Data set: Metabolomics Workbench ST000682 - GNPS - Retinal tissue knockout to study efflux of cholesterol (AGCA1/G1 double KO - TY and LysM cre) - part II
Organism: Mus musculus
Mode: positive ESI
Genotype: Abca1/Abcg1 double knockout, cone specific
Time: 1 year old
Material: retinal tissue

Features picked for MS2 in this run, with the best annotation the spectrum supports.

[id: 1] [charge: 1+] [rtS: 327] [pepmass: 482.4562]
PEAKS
> 163.1101(231)
> 165.0913(1815) "C10H13O2+"
> 175.1117(242)
> 177.0890(342)
> 191.1068(489)
> 205.1212(411)
> 219.1373(224)
> 233.1471(227)
> 247.1613(226)
> 252.2645(453)
> 264.2688(3857) "C18H34N+"
> 282.2784(357)
> 359.2916(242)
> 429.3708(9999)
> 446.4306(233)
> 447.3442(646)
> 464.4478(3921) "C30H58NO2+ (H2O lost)"
> 482.4558(414) "C30H60NO3+ (precursor)"
END
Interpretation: Lipid: Cer 18:1;O2/12:0 (C30H59NO3, [M+H]+).

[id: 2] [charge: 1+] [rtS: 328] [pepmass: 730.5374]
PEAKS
> 184.0730(3713) "C5H15NO4P+"
> 264.2681(96)
> 313.2732(79)
> 429.3723(268) "C29H49O2+"
> 464.4473(177) "C30H58NO2+"
> 575.4998(122)
> 599.5001(810) "C39H67O4+"
> 721.5847(1655)
> 730.5367(9999) "C40H77NO8P+ (precursor)"
END
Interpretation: phosphatidylcholine; PC 32:2; C40H76NO8P; [M+H]+.

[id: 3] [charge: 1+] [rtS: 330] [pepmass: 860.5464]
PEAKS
> 184.0726(2237)
> 385.2752(588) "C25H37O3+"
> 603.5225(201)
> 609.5232(1114)
> 675.5352(5522)
> 719.5737(1515)
> 792.5325(1348)
> 794.5317(1130) "C44H77NO9P+ (C4H2O lost)"
> 843.4786(239)
> 854.5665(9999)
> 860.5421(5927) "C48H79NO10P+ (precursor)"
END
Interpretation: Fragments are those of a phosphatidylserine. Mass fits PS 42:8, C48H78NO10P, as [M+H]+. Only the total of carbons and double bonds is known.

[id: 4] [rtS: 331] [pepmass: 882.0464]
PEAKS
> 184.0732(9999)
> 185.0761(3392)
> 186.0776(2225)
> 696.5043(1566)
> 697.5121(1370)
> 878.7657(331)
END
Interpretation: No confident match or formula.

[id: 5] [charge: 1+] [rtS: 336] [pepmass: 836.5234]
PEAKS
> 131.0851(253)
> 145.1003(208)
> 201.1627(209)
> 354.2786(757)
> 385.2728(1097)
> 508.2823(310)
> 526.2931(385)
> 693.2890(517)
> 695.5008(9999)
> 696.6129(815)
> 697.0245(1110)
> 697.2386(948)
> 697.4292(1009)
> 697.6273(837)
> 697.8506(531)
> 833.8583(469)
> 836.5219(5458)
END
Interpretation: Lipid: PE 44:12 (C49H74NO8P, [M+H]+).

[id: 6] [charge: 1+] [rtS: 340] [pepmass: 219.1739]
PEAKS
> 91.0568(332)
> 98.9758(302)
> 105.0697(281) "C8H9+"
> 115.0536(272) "C9H7+"
> 119.0859(975) "C9H11+"
> 121.1012(1141) "C9H13+ (C6H10O lost)"
> 129.0682(314)
> 131.0871(334)
> 133.1014(1761) "C10H13+ (C5H10O lost)"
> 135.1158(278) "C10H15+ (C5H8O lost)"
> 143.0850(280)
> 145.1008(586) "C11H13+ (C4H10O lost)"
> 147.1178(373) "C11H15+ (C4H8O lost)"
> 155.0870(342)
> 161.0967(289) "C11H13O+ (C4H10 lost)"
> 161.1314(693)
> 173.0980(390)
> 175.1497(336)
> 187.1105(368)
> 188.1201(352)
> 203.1424(4641) "C14H19O+ (CH4 lost)"
> 219.1742(9999) "C15H23O+ (precursor)"
END
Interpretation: The ion is C15H23O+.

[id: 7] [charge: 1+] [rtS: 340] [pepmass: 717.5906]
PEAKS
> 184.0730(6821) "C5H15NO4P+"
> 699.5805(861) "C40H80N2O5P+ (H2O lost)"
> 703.5765(2352) "C39H80N2O6P+ (CH2 lost)"
> 717.5896(9999) "C40H82N2O6P+ (precursor)"
END
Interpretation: sphingomyelin; SM 35:1;O2; C40H81N2O6P; [M+H]+.

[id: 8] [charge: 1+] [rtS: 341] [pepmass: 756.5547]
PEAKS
> 184.0729(2627) "C5H15NO4P+"
> 699.5826(83)
> 703.5795(63)
> 717.5913(841)
> 730.5394(2051) "C40H77NO8P+ (C2H2 lost)"
> 754.1486(74)
> 756.5528(9999) "C42H79NO8P+ (precursor)"
END
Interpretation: [M+H]+ of PC 34:3, C42H78NO8P (rule-based lipid annotation).

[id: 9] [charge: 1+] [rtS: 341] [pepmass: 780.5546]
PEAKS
> 184.0732(3156) "C5H15NO4P+"
> 730.5422(137) "C40H77NO8P+ (C4H2 lost)"
> 756.5565(1933)
> 778.0646(154)
> 780.5537(9999) "C44H79NO8P+ (precursor)"
END
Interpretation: Level 3: PC 36:5 | C44H78NO8P | [M+H]+. Only the total of carbons and double bonds is known.

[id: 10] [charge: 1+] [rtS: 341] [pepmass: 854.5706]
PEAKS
> 184.0730(1465) "C5H15NO4P+"
> 577.5165(269) "C37H69O4+"
> 780.5513(208)
> 806.5576(1639)
> 834.5858(195)
> 851.8422(79)
> 854.5678(9999) "C50H81NO8P+ (precursor)"
END
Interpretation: Fragments are those of a phosphatidylcholine. Mass fits PC 42:10, C50H80NO8P, as [M+H]+.

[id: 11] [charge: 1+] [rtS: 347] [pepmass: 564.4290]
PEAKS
> 57.0743(360)
> 71.0877(702)
> 89.0629(429)
> 102.9853(923) "C3H3O2S+"
> 102.9911(296)
> 111.1216(319)
> 120.9953(9999) "C3H5O3S+"
> 125.1326(254)
> 133.0850(612)
> 169.2044(345)
> 193.0155(5268)
> 211.0284(3332)
> 289.1933(3598)
> 361.2079(3095)
> 379.2154(4362) "C18H35O6S+"
> 387.2263(745)
> 390.4310(449)
> 390.7155(449)
> 547.4044(9530) "C30H59O6S+ (NH3 lost)"
> 564.4263(7367) "C30H62NO6S+ (precursor)"
END
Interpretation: Ion C30H62NO6S+, likely [M+NH4]+ of C30H58O6S; structure open. Likely class: Carboxylic acids and derivatives.
Chance of each structure for C30H58O6S [M+NH4]+: Propanoic acid, 3,3'-sulfonylbis-, didodecyl ester, CCCCCCCCCCCCOC(=O)CCS(=O)(=O)CCC(=O)OCCCCCCCCCCCC: 50%; CC(C)CCCCCCCCCOC(=O)CCS(=O)(=O)CCC(=O)OCCCCCCCCCC(C)C (in silico): 4%; something else: 46%

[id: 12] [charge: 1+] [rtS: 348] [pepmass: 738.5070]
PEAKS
> 184.0733(1233) "C5H15NO4P+"
> 311.2592(1001) "C19H35O3+"
> 542.4905(1249)
> 597.4882(9999) "C39H65O4+"
> 666.4824(1875) "C38H69NO6P+ (C3H4O2 lost)"
> 706.5384(2547)
> 720.5367(247)
> 725.5569(5699)
END
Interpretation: The ion is C41H73NO8P+. Likely class: Glycerophospholipids.

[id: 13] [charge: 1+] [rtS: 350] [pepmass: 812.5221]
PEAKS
> 184.0738(314)
> 385.2741(521) "C25H37O3+"
> 623.5015(206)
> 627.5341(1426) "C41H71O4+"
> 671.5033(7597) "C45H67O4+"
> 706.5406(2284) "C45H72NO5+"
> 764.5844(647)
> 812.5247(9999) "C47H75NO8P+ (precursor)"
END
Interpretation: [M+H]+ of PE 42:10, C47H74NO8P (rule-based lipid annotation).

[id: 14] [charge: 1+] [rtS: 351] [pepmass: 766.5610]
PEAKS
> 184.0733(303)
> 339.2900(227)
> 577.5179(9999) "C37H69O4+"
> 708.5458(685)
> 749.5331(1847) "C40H78O10P+ (NH3 lost)"
> 756.5560(737)
> 766.5602(2126) "C40H81NO10P+ (precursor)"
END
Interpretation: Lipid: PG 34:1 (C40H77O10P, [M+NH4]+).

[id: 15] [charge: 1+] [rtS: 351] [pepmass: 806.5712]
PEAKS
> 184.0731(1883) "C5H15NO4P+"
> 647.5038(1220)
> 706.5396(56)
> 788.5220(342)
> 803.9947(93)
> 806.5677(9999) "C46H81NO8P+ (precursor)"
END
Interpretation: Level 3: PC 38:6 | C46H80NO8P | [M+H]+.

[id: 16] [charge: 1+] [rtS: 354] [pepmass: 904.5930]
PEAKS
> 341.3044(511) "C21H41O3+"
> 627.5330(9999) "C41H71O4+"
> 653.5414(558)
> 697.5190(1853) "C40H74O7P+"
> 838.5413(610) "C42H81NO13P+ (C5H6 lost)"
> 846.5564(423)
> 887.5651(2199) "C47H84O13P+ (NH3 lost)"
> 904.5911(2176) "C47H87NO13P+ (precursor)"
END
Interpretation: PI 38:4, C47H83O13P, [M+NH4]+; phosphatidylinositol by its class-specific fragments.

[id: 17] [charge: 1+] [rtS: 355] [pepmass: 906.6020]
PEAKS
> 86.0978(74)
> 125.0000(167) "C2H6O4P+"
> 184.0730(2571) "C5H15NO4P+"
> 184.8566(110)
> 184.9611(135)
> 185.1680(98)
> 341.3051(70)
> 550.3304(88)
> 568.3364(52)
> 578.3568(73)
> 596.3714(189)
> 627.5363(442) "C41H71O4+"
> 628.5388(112)
> 629.5421(348)
> 697.5256(62)
> 887.5730(174)
> 889.5682(100)
> 903.7118(771)
> 904.6025(177)
> 906.6000(9999) "C54H85NO8P+ (precursor)"
END
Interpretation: PC 46:12, C54H84NO8P, [M+H]+; phosphatidylcholine by its class-specific fragments.

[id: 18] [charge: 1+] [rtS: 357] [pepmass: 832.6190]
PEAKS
> 184.0730(9999) "C5H15NO4P+"
> 605.5424(752)
> 649.5103(298)
> 732.5516(3047) "C47H75NO3P+"
> 790.5740(846) "C46H81NO7P+ (C3H6 lost)"
> 794.5703(8406)
> 829.9355(341)
END
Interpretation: Level 4: C49H87NO7P+.

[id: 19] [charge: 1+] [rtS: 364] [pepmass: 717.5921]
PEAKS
> 86.0969(237)
> 124.9993(608) "C2H6O4P+"
> 184.0724(6830) "C5H15NO4P+"
> 184.8560(558)
> 184.9619(419)
> 185.0645(434)
> 185.1675(369)
> 516.5119(150)
> 699.5794(1479) "C40H80N2O5P+ (H2O lost)"
> 715.3052(632)
> 717.5887(9999) "C40H82N2O6P+ (precursor)"
END
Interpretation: Level 3: SM 35:1;O2 | C40H81N2O6P | [M+H]+.

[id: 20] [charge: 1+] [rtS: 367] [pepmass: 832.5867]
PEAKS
> 86.0972(92)
> 124.9996(217) "C2H6O4P+"
> 184.0727(3972) "C5H15NO4P+"
> 184.8560(151)
> 184.9608(150)
> 185.0651(114)
> 185.1672(128)
> 504.3427(84)
> 522.3550(154)
> 550.3276(98)
> 568.3382(103)
> 808.5829(183)
> 829.9328(613)
> 832.5843(9999) "C48H83NO8P+ (precursor)"
END
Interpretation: Level 3: PC 40:7 | C48H82NO8P | [M+H]+.

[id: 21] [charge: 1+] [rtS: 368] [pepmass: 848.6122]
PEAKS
> 125.0000(241)
> 184.0734(5707) "C5H15NO4P+"
> 624.5089(382)
> 832.5866(9999) "C48H83NO8P+ (CH4 lost)"
> 848.6086(1753) "C49H87NO8P+ (precursor)"
END
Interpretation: Level 4: C49H87NO8P+.

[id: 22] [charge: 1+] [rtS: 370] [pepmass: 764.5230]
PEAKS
> 239.2372(435) "C16H31O+"
> 282.2802(233)
> 313.2744(864) "C19H37O3+"
> 354.2804(735) "C24H36NO+"
> 385.2751(635) "C25H37O3+"
> 436.2835(216)
> 454.2944(276)
> 621.5227(626) "C42H69O3+"
> 623.5031(9999) "C41H67O4+"
> 624.5600(1256)
> 624.9439(1234)
> 624.9771(221)
> 625.1484(929)
> 625.3267(1457)
> 625.5169(862) "C41H69O4+"
> 625.7264(857)
> 762.0905(380)
> 764.5230(2986) "C43H75NO8P+ (precursor)"
END
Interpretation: PE 38:6, C43H74NO8P, [M+H]+; phosphatidylethanolamine by its class-specific fragments.

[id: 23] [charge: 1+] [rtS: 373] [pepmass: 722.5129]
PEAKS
> 131.0855(115)
> 184.0732(372) "C5H15NO4P+"
> 201.1628(139)
> 266.2835(228) "C18H36N+"
> 279.2690(267) "C19H35O+"
> 359.2587(5629) "C23H35O3+"
> 364.2618(3293)
> 438.2979(154)
> 482.2677(548) "C25H41NO6P+"
> 581.4937(2051) "C39H65O3+"
> 623.5059(2556) "C41H67O4+ (H6NO3P lost)"
> 704.5020(283) "C41H71NO6P+ (H2O lost)"
> 720.2147(139)
> 722.5154(9999) "C41H73NO7P+ (precursor)"
END
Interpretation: The ion is C41H73NO7P+. Likely class: Glycerophospholipids.

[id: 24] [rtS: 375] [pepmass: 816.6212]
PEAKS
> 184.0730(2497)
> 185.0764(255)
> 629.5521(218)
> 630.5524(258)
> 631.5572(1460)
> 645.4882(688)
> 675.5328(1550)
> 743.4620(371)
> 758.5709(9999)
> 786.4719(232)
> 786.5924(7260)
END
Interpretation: Unknown.

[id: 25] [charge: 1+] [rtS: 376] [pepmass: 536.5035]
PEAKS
> 250.2527(652) "C17H32N+"
> 262.2536(7226) "C18H32N+"
> 280.2639(1067) "C18H34NO+"
> 488.4824(301)
> 500.4832(1016) "C34H62NO+ (2 H2O lost)"
> 518.4946(9999) "C34H64NO2+ (H2O lost)"
> 536.5055(1806) "C34H66NO3+ (precursor)"
END
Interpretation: Ion C34H66NO3+, likely [M+H]+ of C34H65NO3; structure open. Likely class: Sphingolipids.
